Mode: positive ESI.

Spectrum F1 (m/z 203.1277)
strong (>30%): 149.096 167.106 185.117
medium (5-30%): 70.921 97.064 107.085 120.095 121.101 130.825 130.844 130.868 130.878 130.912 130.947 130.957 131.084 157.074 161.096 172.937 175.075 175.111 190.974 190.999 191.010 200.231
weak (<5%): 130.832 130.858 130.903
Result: Ion formula C10H19O4+; adduct and structure open. Another ion of the same compound would help confirm this. Eluted at 325 s.
Fragment ions: 185.117: C10H17O3+ (loss of H2O); 167.106: C10H15O2+ (loss of 2 H2O); 149.096: C10H13O+ (loss of 3 H2O); 131.084: C10H11+ (loss of H8O4); 121.101: C9H13+ (loss of CH6O4); 107.085: C8H11+ (loss of C2H8O4); 97.064: C6H9O+

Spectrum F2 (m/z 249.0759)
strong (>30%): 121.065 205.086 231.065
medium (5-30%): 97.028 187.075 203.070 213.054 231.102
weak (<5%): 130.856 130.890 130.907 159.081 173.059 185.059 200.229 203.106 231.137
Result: C13H13O5+; most likely C13H12O5 as [M+H]+. No structure assigned. Eluted at 331 s.
Fragment ions: 231.065: C13H11O4+ (loss of H2O); 213.054: C13H9O3+ (loss of 2 H2O); 205.086: C12H13O3+ (loss of CO2); 203.070: C12H11O3+ (loss of CH2O2); 187.075: C12H11O2+ (loss of CH2O3); 185.059: C12H9O2+ (loss of CH2O2 + H2O); 121.065: C8H9O+; 97.028: C5H5O2+

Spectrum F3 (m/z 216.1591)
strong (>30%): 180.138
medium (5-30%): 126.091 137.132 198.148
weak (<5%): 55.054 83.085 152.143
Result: Ion formula C11H22NO3+; adduct and structure open. Eluted at 332 s.
Fragment ions: 198.148: C11H20NO2+ (loss of H2O); 180.138: C11H18NO+ (loss of 2 H2O); 152.143: C10H18N+ (loss of CH2O2 + H2O); 137.132: C10H17+ (loss of CH5NO3); 126.091: C7H12NO+ (loss of C4H10O2); 83.085: C6H11+

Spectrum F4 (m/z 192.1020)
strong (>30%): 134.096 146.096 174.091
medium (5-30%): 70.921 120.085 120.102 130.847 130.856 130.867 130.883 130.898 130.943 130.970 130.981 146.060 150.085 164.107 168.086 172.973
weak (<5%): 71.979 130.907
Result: Ion formula C11H14NO2+; adduct and structure open. Eluted at 336 s.
Fragment ions: 174.091: C11H12NO+ (loss of H2O); 164.107: C10H14NO+ (loss of CO); 146.096: C10H12N+ (loss of CH2O2); 146.060: C9H8NO+ (loss of C2H6O); 134.096: C9H12N+ (loss of C2H2O2)

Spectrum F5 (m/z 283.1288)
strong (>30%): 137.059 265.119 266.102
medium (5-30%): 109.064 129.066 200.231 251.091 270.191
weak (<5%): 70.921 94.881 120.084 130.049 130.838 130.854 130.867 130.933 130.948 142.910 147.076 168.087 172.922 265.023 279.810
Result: C13H19N2O5+; most likely C13H18N2O5 as [M+H]+. No structure assigned. Eluted at 345 s.
Fragment ions: 266.102: C13H16NO5+ (loss of NH3); 137.059: C8H9O2+; 130.049: C5H8NO3+; 129.066: C5H9N2O2+; 109.064: C7H9O+

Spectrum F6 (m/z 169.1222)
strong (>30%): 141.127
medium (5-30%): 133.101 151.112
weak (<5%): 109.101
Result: Ion formula C10H17O2+; adduct and structure open. Eluted at 347 s.
Fragment ions: 151.112: C10H15O+ (loss of H2O); 141.127: C9H17O+ (loss of CO); 133.101: C10H13+ (loss of 2 H2O)

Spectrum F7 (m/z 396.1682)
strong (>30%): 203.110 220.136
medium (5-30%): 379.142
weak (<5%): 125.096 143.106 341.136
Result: Ion formula probably C16H30NO8S+. Eluted at 354 s.
Fragment ions: 379.142: C16H27O8S+ (loss of NH3); 220.136: C10H22NO2S+; 203.110: C10H19O2S+; 125.096: C8H13O+

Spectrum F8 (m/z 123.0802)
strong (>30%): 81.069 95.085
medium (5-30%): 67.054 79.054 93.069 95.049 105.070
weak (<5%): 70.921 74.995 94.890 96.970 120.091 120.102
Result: Ion formula C8H11O+; adduct and structure open. Eluted at 354 s.
Fragment ions: 105.070: C8H9+ (loss of H2O); 95.085: C7H11+ (loss of CO); 95.049: C6H7O+ (loss of C2H4); 93.069: C7H9+ (loss of CH2O); 81.069: C6H9+ (loss of C2H2O); 79.054: C6H7+ (loss of C2H4O); 67.054: C5H7+ (loss of C3H4O)

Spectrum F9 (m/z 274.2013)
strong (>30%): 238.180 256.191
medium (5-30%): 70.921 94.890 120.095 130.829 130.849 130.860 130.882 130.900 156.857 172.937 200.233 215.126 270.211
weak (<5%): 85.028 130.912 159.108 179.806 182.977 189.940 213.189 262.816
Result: Ion formula C14H28NO4+; adduct and structure open. Eluted at 359 s.
Fragment ions: 256.191: C14H26NO3+ (loss of H2O); 238.180: C14H24NO2+ (loss of 2 H2O); 85.028: C4H5O2+

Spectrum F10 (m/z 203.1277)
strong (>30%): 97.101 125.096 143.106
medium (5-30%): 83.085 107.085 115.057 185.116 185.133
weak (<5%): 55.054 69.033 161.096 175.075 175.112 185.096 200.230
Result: C10H19O4+; most likely C10H18O4 as [M+H]+. No structure assigned. Eluted at 375 s.
Fragment ions: 185.116: C10H17O3+ (loss of H2O); 143.106: C8H15O2+ (loss of C2H4O2); 125.096: C8H13O+ (loss of C2H6O3); 107.085: C8H11+ (loss of C2H8O4); 97.101: C7H13+; 83.085: C6H11+; 55.054: C4H7+

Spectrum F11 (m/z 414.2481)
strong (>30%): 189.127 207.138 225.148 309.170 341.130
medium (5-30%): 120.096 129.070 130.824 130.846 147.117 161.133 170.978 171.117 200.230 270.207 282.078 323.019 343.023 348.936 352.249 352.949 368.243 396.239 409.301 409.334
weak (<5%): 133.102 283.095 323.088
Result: Ion formula C21H36NO7+; adduct and structure open. Eluted at 378 s.
Fragment ions: 396.239: C21H34NO6+ (loss of H2O); 368.243: C20H34NO5+ (loss of CH2O2); 309.170: C17H25O5+; 225.148: C13H21O3+; 207.138: C13H19O2+; 189.127: C13H17O+; 171.117: C13H15+; 161.133: C12H17+; 147.117: C11H15+; 129.070: C10H9+

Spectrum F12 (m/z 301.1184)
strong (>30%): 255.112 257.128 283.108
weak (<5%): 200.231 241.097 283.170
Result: C16H17N2O4+; most likely C16H16N2O4 as [M+H]+. No structure assigned. Eluted at 382 s.
Fragment ions: 283.108: C16H15N2O3+ (loss of H2O); 257.128: C15H17N2O2+ (loss of CO2); 255.112: C15H15N2O2+ (loss of CH2O2); 241.097: C14H13N2O2+ (loss of C2H4O2)
Chance of each structure for C16H16N2O4 [M+H]+: 5% C=CC1=C(C)C(=CC2=C(C)C(=CCC(=O)O)C(=O)N2)NC1=O (in silico); 5% C=CC1=C(C)C(=O)NC1=CC1=C(C)C(=CCC(=O)O)C(=O)N1 (in silico); 90% other

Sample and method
Source: Homo sapiens
Mass spectrometer: LTQ Orbitrap
Study design: Postprandial urine metabolomics in a randomized, single-blinded, two-arm trial of bilberry (Vaccinium myrtillus) and blueberry (Vaccinium corymbosum) supplements. Urine was collected at baseline and several times after intake to follow metabolite kinetics. The data were used to test feature-based molecular networking with nutrition-specific spectral libraries.
Treatment: bilberry (Vaccinium myrtillus) supplement
Material: urine
Method: positive ionization, DDA, LTQ Orbitrap
Time: 0 min
Data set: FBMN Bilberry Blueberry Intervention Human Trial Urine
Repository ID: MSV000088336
